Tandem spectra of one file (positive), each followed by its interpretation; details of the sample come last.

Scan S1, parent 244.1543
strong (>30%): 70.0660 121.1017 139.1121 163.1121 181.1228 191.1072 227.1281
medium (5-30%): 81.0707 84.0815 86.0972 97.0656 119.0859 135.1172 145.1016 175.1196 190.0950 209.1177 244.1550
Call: Ion formula C12H22NO4+; adduct and structure open. RT = 10.2 min

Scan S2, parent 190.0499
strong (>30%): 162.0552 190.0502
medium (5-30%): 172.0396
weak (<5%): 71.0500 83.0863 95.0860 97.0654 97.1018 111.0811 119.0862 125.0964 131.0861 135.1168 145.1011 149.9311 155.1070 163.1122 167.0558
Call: C10H8NO3+; most likely C10H7NO3 as [M+H]+. No structure assigned. RT = 10.2 min.
Ranked candidates for C10H7NO3 [M+H]+: (4-oxo-1H-quinolin-2-yl) formate, O=COc1cc(=O)c2ccccc2[nH]1, p=0.12; 8-hydroxy-2-quinolinecarboxylic acid, O=C(O)c1ccc2cccc(O)c2n1, p=0.08; none of these, p=0.80

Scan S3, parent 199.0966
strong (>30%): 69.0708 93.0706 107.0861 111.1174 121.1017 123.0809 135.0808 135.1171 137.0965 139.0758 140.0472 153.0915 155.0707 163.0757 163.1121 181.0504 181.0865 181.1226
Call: C10H15O4+; most likely C10H14O4 as [M+H]+. No structure assigned. RT = 10.3 min

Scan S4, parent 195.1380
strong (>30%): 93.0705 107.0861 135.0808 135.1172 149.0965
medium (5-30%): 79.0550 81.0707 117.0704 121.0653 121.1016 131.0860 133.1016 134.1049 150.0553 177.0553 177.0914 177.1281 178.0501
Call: Ion formula C12H19O2+; adduct and structure open. RT = 10.3 min

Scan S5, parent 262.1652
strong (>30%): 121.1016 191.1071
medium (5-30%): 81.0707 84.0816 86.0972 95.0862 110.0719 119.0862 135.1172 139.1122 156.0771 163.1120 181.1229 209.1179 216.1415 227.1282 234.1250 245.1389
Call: Ion formula C12H24NO5+; adduct and structure open. RT = 10.3 min

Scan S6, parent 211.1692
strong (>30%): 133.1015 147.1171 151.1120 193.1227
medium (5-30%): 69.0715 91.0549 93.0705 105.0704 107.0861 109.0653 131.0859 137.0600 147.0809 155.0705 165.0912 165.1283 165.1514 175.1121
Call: C13H23O2+; most likely C13H22O2 as [M+H]+. No structure assigned. RT = 10.3 min.
Ranked candidates for C13H22O2 [M+H]+: Allyl cyclohexanebutyrate, C=CCOC(=O)CCCC1CCCCC1, p=0.06; [(2E,5Z)-undeca-2,5-dienyl] acetate, CCCCCC=CCC=CCOC(C)=O, p=0.05; Neryl propionate, CCC(=O)OCC=C(C)CCC=C(C)C, p=0.04; none of these, p=0.85

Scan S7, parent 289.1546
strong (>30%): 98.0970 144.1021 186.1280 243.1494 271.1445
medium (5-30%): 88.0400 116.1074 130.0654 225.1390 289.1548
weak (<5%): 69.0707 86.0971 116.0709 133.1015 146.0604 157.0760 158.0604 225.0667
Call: C16H21N2O3+; most likely C16H20N2O3 as [M+H]+. No structure assigned. RT = 10.3 min.
Ranked candidates for C16H20N2O3 [M+H]+: CCC(C)C(NCC(=O)c1c[nH]c2ccccc12)C(=O)O (in silico), p=0.15; none of these, p=0.85

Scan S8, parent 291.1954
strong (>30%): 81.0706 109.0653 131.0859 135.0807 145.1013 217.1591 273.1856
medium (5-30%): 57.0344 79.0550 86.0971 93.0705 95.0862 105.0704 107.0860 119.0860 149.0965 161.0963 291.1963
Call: The ion is best explained as C18H27O3+. RT = 10.3 min

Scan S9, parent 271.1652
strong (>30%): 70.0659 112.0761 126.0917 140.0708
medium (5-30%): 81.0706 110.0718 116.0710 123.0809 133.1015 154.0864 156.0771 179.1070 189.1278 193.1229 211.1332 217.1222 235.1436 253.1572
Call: C13H23N2O4+; most likely C13H22N2O4 as [M+H]+. No structure assigned. RT = 10.3 min

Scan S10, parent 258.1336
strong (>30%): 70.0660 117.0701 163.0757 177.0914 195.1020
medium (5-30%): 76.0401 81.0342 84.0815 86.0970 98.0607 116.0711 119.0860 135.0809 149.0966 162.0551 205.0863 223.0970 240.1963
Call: Ion formula C12H20NO5+; adduct and structure open. RT = 10.3 min

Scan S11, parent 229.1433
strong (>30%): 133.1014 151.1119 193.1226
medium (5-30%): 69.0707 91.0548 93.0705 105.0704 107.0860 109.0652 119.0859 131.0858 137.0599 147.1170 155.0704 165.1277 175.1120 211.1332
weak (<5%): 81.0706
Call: C12H21O4+; most likely C12H20O4 as [M+H]+. No structure assigned. RT = 10.3 min.
Ranked candidates for C12H20O4 [M+H]+: 11-hydroxy-9,10-dihydrojasmonic acid, CC(O)CCCC1C(=O)CCC1CC(=O)O, p=0.09; 12-hydroxy-9,10-dihydrojasmonic acid, O=C(O)CC1CCC(=O)C1CCCCCO, p=0.06; CCC(O)CCC1C(=O)CCC1CC(=O)O (in silico), p=0.03; none of these, p=0.82

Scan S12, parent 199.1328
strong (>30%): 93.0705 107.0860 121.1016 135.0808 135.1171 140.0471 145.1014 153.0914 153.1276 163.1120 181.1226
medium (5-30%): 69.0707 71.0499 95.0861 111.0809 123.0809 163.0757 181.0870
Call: Ion formula C11H19O3+; adduct and structure open. RT = 10.3 min

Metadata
Organism or sample type: Mus musculus
Acquired on: Q-Exactive
Study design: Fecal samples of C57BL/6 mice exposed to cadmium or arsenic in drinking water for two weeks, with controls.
Medium: drinking water
Strain: C57BL/6
Method: nanoLC Q-Exactive positive DDA
Time: 2 weeks exposure
Material: feces
Dataset: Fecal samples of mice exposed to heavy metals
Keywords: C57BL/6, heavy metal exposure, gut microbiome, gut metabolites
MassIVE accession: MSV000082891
